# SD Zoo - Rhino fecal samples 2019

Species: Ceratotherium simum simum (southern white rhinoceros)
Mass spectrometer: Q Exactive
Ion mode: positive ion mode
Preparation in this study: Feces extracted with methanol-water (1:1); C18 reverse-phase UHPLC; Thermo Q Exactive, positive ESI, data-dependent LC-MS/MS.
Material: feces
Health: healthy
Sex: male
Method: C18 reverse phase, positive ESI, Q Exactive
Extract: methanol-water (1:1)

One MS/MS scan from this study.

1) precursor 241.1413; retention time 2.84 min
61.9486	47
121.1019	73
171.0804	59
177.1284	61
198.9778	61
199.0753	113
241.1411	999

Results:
1 (241.1413): Not annotated.
